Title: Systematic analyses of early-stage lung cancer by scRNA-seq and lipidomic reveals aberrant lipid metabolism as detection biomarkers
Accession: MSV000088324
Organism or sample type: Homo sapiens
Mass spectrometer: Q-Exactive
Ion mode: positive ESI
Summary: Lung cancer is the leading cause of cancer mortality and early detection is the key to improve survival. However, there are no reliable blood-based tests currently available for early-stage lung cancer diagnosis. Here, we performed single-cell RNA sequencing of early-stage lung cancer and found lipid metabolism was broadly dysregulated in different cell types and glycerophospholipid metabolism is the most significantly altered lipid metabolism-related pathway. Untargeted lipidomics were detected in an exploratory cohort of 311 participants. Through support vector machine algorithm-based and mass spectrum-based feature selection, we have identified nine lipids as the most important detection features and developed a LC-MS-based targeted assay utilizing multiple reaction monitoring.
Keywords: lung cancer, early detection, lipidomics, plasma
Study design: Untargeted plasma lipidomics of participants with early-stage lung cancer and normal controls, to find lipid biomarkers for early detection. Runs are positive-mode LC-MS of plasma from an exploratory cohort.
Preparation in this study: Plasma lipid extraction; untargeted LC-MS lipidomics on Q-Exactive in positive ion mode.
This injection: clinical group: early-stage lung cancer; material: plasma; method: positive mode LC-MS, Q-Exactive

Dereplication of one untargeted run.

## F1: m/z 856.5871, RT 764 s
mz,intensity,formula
60.0817,37,
71.0739,31,
86.0973,268,C5H12N+
125.0004,107,C2H6O4P+
146.9823,118,
184.0740,999,
185.0777,57,
673.5192,47,
797.5088,38,
856.5809,142,C50H83NO8P+ precursor
Interpretation: Lipid PC 42:9 (C50H82NO8P, [M+H]+); chains and positions are not fixed.

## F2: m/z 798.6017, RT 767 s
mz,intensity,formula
60.0817,37,
86.0973,180,C5H12N+
125.0004,107,C2H6O4P+
184.0740,999,
185.0775,98,
186.0784,42,
798.6038,63,C45H85NO8P+ precursor
Interpretation: Composition C45H85NO8P+; not identified further. Likely class: Glycerophospholipids.

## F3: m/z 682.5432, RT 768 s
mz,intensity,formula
67.0552,385,C5H7+
69.0708,218,C5H9+
79.0551,172,C6H7+
81.0708,446,C6H9+
83.0863,124,C6H11+
91.0551,210,C7H7+
93.0707,235,C7H9+
95.0864,350,C7H11+
105.0707,128,C8H9+
107.0863,114,C8H11+
109.1021,168,C8H13+
119.0862,134,C9H11+
121.1020,120,C9H13+
131.0863,126,C10H11+
133.1017,114,C10H13+
337.2747,999,C21H37O3+
338.2772,147,
385.2755,124,C25H37O3+
Interpretation: diacylglycerol; DG 18:2_22:6; C43H68O5; [M+NH4]+. Double-bond positions are not determined.

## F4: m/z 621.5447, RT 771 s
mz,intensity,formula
55.0552,66,C4H7+
57.0709,242,C4H9+
59.0612,39,
67.0552,151,C5H7+
69.0709,192,C5H9+
71.0865,367,C5H11+
81.0708,254,C6H9+
83.0864,227,C6H11+
85.1020,192,C6H13+
91.9296,82,
95.0864,360,C7H11+
97.1020,201,C7H13+
99.0812,132,C6H11O+
109.1019,188,C8H13+
111.1174,37,C8H15+
123.1173,81,C9H15+
299.2589,88,C18H35O3+
621.5469,999,C39H73O5+ precursor
Interpretation: Composition C39H73O5+; not identified further. Likely class: Glycerolipids.

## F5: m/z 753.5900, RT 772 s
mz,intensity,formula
57.0709,83,C4H9+
69.0708,98,C5H9+
71.0739,84,
71.0864,122,C5H11+
81.0708,79,C6H9+
83.0865,93,C6H11+
86.0973,602,C5H12N+
95.0862,69,C7H11+
97.1020,74,C7H13+
146.9822,535,C2H5NaO4P+
184.0739,230,
570.5239,830,
571.5272,230,
611.5414,201,
612.5439,189,
694.5164,462,C38H74NNaO6P+ (C3H9N lost)
695.5201,137,
753.5897,999,C41H83N2NaO6P+ precursor
Interpretation: Lipid SM 36:1;O2 (C41H83N2O6P, [M+Na]+); chains and positions are not fixed.

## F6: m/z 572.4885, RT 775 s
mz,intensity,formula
57.0709,92,C4H9+
67.0552,50,C5H7+
69.0709,21,
71.0865,278,C5H11+
81.0708,194,C6H9+
85.1020,177,C6H13+
95.0863,216,C7H11+
137.1330,48,C10H17+
155.1435,240,C10H19O+
383.3167,999,C23H43O4+
384.3200,179,
Interpretation: Level 3: TG 30:0 | C33H62O6 | [M+NH4]+.

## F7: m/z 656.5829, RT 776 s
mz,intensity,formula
57.0708,209,C4H9+
67.0552,143,C5H7+
69.0708,225,C5H9+
71.0864,250,C5H11+
81.0707,215,C6H9+
83.0864,270,C6H11+
85.1020,318,C6H13+
95.0863,317,C7H11+
97.1020,229,C7H13+
102.1284,256,
109.1019,197,C8H13+
113.0968,195,C7H13O+
299.2587,135,C18H35O3+
341.3060,808,C21H41O3+
342.3081,125,
355.2852,444,C21H39O4+
621.5471,999,C39H73O5+ (H2O + NH3 lost)
622.5512,366,
Interpretation: Composition C39H78NO6+; not identified further. Likely class: Glycerolipids.

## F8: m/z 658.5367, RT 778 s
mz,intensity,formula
67.0552,437,C5H7+
69.0708,235,C5H9+
79.0551,151,C6H7+
81.0708,461,C6H9+
83.0865,162,C6H11+
91.0551,190,C7H7+
93.0707,198,C7H9+
95.0864,346,C7H11+
102.1284,150,
105.0705,138,C8H9+
109.1020,169,C8H13+
119.0861,143,C9H11+
121.1017,139,C9H13+
133.1018,148,C10H13+
287.2383,145,C20H31O+
337.2747,999,C21H37O3+
361.2746,142,C23H37O3+
605.5531,148,
Interpretation: Composition C41H72NO5+; not identified further. Likely class: Glycerolipids.

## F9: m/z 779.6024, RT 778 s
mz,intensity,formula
55.0551,50,C4H7+
67.0549,78,C5H7+
69.0707,98,C5H9+
71.0739,97,
81.0708,159,C6H9+
83.0862,94,C6H11+
86.0973,833,C5H12N+
91.9325,141,
95.0863,145,C7H11+
116.1440,104,C7H18N+
125.0005,101,
146.9823,733,C2H5NaO4P+
184.0742,999,
596.5386,668,
597.5518,231,
638.5569,50,
720.5320,338,C40H76NNaO6P+ (C3H9N lost)
779.6071,664,C43H85N2NaO6P+ precursor
Interpretation: Composition C43H85N2NaO6P+; not identified further. Likely class: Sphingolipids.

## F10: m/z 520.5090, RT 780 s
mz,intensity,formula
56.0501,25,
57.0706,20,
67.0547,25,
79.0546,29,
81.0707,33,
82.0660,116,C5H8N+
88.1125,22,
91.9292,34,
93.0703,26,
95.0859,26,
184.0743,38,
236.2380,64,C16H30N+
252.2695,92,C17H34N+
264.2692,999,C18H34N+
265.2731,124,
282.2802,85,C18H36NO+
502.5007,48,C34H64NO+ (H2O lost)
520.5106,217,C34H66NO2+ precursor
Interpretation: Composition C34H66NO2+; not identified further. Likely class: Sphingolipids.

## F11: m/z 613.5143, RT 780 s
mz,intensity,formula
59.0614,999,C2H7N2+
60.0817,25,
73.0477,63,
91.0583,121,
91.9297,101,
167.0555,20,
239.0957,24,
285.0115,21,
287.0076,21,
299.0620,21,
356.0723,47,
357.0705,77,
358.0694,53,
Interpretation: Composition C35H69N2O6+; not identified further. This ion alone may not settle the call.

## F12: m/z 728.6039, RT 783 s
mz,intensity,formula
67.0550,86,C5H7+
69.0709,171,C5H9+
82.0659,106,C5H8N+
83.0864,106,C6H11+
86.0970,70,
88.1128,62,C5H14N+
95.0862,61,C7H11+
97.1018,95,C7H13+
184.0740,428,
236.2378,219,C16H30N+
252.2690,118,C17H34N+
264.2690,999,C18H34N+
265.2730,114,
282.2802,87,C18H36NO+
548.5440,194,C36H70NO2+
587.5398,323,C39H71O3+
588.5430,98,
710.5952,201,C42H80NO7+ (H2O lost)
Interpretation: Level 3: HexCer 18:1;O2/18:0 | C42H81NO8 | [M+H]+.

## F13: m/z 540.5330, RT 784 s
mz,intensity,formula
57.0708,73,C4H9+
60.0603,46,
69.0706,34,C5H9+
70.0660,69,C4H8N+
71.0865,65,C5H11+
85.1021,41,C6H13+
88.0765,160,C4H10NO+
102.0921,117,C5H12NO+
256.2641,528,C16H34NO+
257.2685,67,
265.2734,33,
274.2749,35,C16H36NO2+
283.2636,221,C18H35O2+
284.2959,190,C18H38NO+
285.2989,30,
311.2955,466,C20H39O2+
312.2989,67,
540.5370,999,C34H70NO3+ precursor
Interpretation: Composition C34H70NO3+; not identified further.

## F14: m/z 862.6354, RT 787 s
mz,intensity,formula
60.0817,33,
86.0973,185,C5H12N+
104.1079,23,
125.0003,109,C2H6O4P+
184.0740,999,
185.0775,83,
Interpretation: Fragments are those of a phosphatidylcholine. Mass fits PC 42:6, C50H88NO8P, as [M+H]+. Sum composition; the individual chains are not resolved.

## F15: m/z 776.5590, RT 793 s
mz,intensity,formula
60.0818,36,
86.0973,183,C5H12N+
125.0004,94,C2H6O4P+
184.0741,999,
185.0777,154,
186.0784,24,
385.2753,55,
392.2937,30,
Interpretation: Composition C45H79NO7P+; not identified further. Likely class: Glycerophospholipids.

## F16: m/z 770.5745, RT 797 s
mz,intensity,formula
57.0709,28,
59.0614,25,
60.0817,38,
67.0552,35,
69.0708,26,
71.0865,44,C5H11+
81.0707,49,C6H9+
83.0864,22,
85.1021,25,
86.0973,187,C5H12N+
93.0707,35,
95.0863,48,C7H11+
109.1019,26,
125.0004,104,C2H6O4P+
184.0740,999,
185.0779,20,
629.5522,180,C41H73O4+
630.5562,57,
Interpretation: Composition C43H81NO8P+; not identified further. Likely class: Glycerophospholipids.

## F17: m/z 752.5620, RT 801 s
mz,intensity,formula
67.0552,275,C5H7+
69.0708,136,C5H9+
79.0552,239,C6H7+
81.0708,284,C6H9+
88.1129,999,C5H14N+
89.1163,153,
91.0551,264,C7H7+
93.0707,247,C7H9+
95.0863,230,C7H11+
105.0707,165,C8H9+
107.0863,134,C8H11+
119.0863,165,C9H11+
121.1019,121,C9H13+
236.1502,164,
294.3164,176,C20H40N+
361.2750,819,C23H37O3+
362.2781,134,
392.2935,463,C20H43NO4P+
Interpretation: Likely formula C43H78NO7P ([M+H]+, ion C43H79NO7P+). Likely class: Glycerophospholipids.

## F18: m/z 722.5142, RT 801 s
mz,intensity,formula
59.0614,636,
60.0645,24,
60.0817,30,
86.0973,153,C5H12N+
87.1006,28,
125.0004,92,C2H6O4P+
184.0741,999,
185.0776,183,
186.0790,42,
Interpretation: Precursor ion composition C41H73NO7P+; no structure assigned.

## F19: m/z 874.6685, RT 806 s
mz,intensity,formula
86.0973,220,C5H12N+
104.1078,24,
125.0005,110,C2H6O4P+
184.0741,999,
185.0778,68,
807.6310,22,
874.6727,70,C52H93NO7P+ precursor
Interpretation: [M+H]+ of PC O-44:7, C52H92NO7P (rule-based lipid annotation).

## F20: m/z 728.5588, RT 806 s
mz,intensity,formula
59.0613,564,
67.0552,218,C5H7+
69.0708,191,C5H9+
79.0552,98,C6H7+
81.0708,291,C6H9+
83.0863,135,C6H11+
93.0707,111,C7H9+
95.0864,277,C7H11+
97.1017,89,C7H13+
109.1017,82,C8H13+
121.1017,75,C9H13+
184.0740,240,
294.3167,126,C20H40N+
337.2745,999,C21H37O3+
338.2789,160,
339.2895,118,C21H39O3+
392.2937,402,C20H43NO4P+
587.5446,101,C39H71O3+
Interpretation: Composition C41H79NO7P+; not identified further. Likely class: Glycerophospholipids.

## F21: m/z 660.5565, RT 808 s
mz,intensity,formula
67.0552,188,C5H7+
69.0708,190,C5H9+
79.0552,117,C6H7+
81.0708,217,C6H9+
83.0864,171,C6H11+
91.0551,143,C7H7+
93.0707,142,C7H9+
95.0864,242,C7H11+
105.0707,123,C8H9+
109.1020,109,C8H13+
119.0861,115,C9H11+
121.1018,144,C9H13+
203.1800,115,C15H23+
269.2271,111,C20H29+
287.2377,150,C20H31O+
339.2905,999,C21H39O3+
340.2934,130,
361.2750,158,C23H37O3+
Interpretation: Lipid: DG 18:1_20:4 (C41H70O5, [M+NH4]+).

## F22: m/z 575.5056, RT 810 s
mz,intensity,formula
55.0551,55,C4H7+
57.0709,213,C4H9+
67.0552,381,C5H7+
69.0709,153,C5H9+
71.0864,184,C5H11+
79.0552,77,C6H7+
81.0708,460,C6H9+
83.0865,157,C6H11+
85.1022,108,C6H13+
91.9295,83,
93.0708,144,C7H9+
95.0864,459,C7H11+
97.1020,88,C7H13+
109.1019,218,C8H13+
121.1018,74,C9H13+
123.1177,106,C9H15+
336.2506,73,
575.5048,999,C37H67O4+ precursor
Interpretation: Composition C37H67O4+; not identified further. Likely class: Glycerolipids.

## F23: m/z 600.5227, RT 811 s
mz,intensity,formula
57.0709,270,C4H9+
67.0551,113,C5H7+
69.0706,50,C5H9+
71.0865,410,C5H11+
81.0708,288,C6H9+
83.0863,82,C6H11+
85.1020,269,C6H13+
88.1129,56,C5H14N+
91.9296,76,
95.0863,426,C7H11+
109.1022,107,C8H13+
137.1328,42,C10H17+
155.1435,279,C10H19O+
183.1752,79,C12H23O+
383.3168,537,C23H43O4+
384.3185,71,
411.3482,999,C25H47O4+
412.3511,144,
Interpretation: Lipid: TG 32:0 (C35H66O6, [M+NH4]+).

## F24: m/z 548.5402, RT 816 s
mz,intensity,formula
59.0612,26,
60.0816,59,C3H10N+
82.0660,89,C5H8N+
83.0863,21,
88.1129,385,C5H14N+
91.9302,97,
102.1285,999,C6H16N+
103.1316,52,
236.2375,240,C16H30N+
252.2692,53,C17H34N+
264.2693,732,C18H34N+
264.2975,27,
265.2722,140,
282.2799,76,C18H36NO+
530.5310,51,C36H68NO+ (H2O lost)
548.5422,222,C36H70NO2+ precursor
Interpretation: Composition C36H70NO2+; not identified further. Likely class: Sphingolipids.

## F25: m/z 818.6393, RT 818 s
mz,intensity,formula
59.0614,27,
60.0817,30,
86.0973,173,C5H12N+
125.0004,88,
146.9823,24,
184.0740,999,
185.0777,70,
186.0786,22,
760.5862,110,
761.5884,41,
Interpretation: Composition C47H90NNaO6P+; not identified further. This ion alone may not settle the call.

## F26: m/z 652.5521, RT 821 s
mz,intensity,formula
57.0709,524,C4H9+
59.0614,191,
67.0552,274,C5H7+
69.0706,109,C5H9+
71.0864,262,C5H11+
81.0708,393,C6H9+
85.1019,113,C6H13+
88.1131,170,
95.0863,434,C7H11+
109.1018,177,C8H13+
127.1122,287,C8H15O+
155.1436,217,C10H19O+
355.2854,999,C21H39O4+
356.2901,157,
463.3799,685,C29H51O4+
464.3825,107,
491.4103,497,C31H55O4+
492.4159,148,
Interpretation: Composition C39H74NO6+; not identified further. Likely class: Glycerolipids.

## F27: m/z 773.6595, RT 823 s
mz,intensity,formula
59.0614,25,
60.0818,32,
86.0973,155,C5H12N+
125.0004,100,C2H6O4P+
184.0740,999,
185.0778,39,
773.6525,34,C44H90N2O6P+ precursor
Interpretation: Likely formula C44H89N2O6P ([M+H]+, ion C44H90N2O6P+). Likely class: Sphingolipids.

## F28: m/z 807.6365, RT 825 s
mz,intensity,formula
59.0614,908,C2H7N2+
60.0816,47,C3H10N+
71.0739,61,
81.0707,76,C6H9+
86.0973,457,C5H12N+
88.1128,47,C5H14N+
95.0863,53,C7H11+
125.0006,107,
146.9823,341,C2H5NaO4P+
184.0741,999,
185.0776,82,
367.3379,59,
385.3492,53,
624.5716,291,
625.5797,73,
748.5655,138,C42H80NNaO6P+ (C3H9N lost)
749.5724,51,
807.6415,305,C45H89N2NaO6P+ precursor
Interpretation: Composition C45H89N2NaO6P+; not identified further. Likely class: Sphingolipids.

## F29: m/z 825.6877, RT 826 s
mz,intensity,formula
59.0614,28,
60.0818,34,
86.0973,167,C5H12N+
125.0004,103,C2H6O4P+
184.0740,999,
185.0776,47,
Interpretation: Composition C48H94N2O6P+; not identified further.
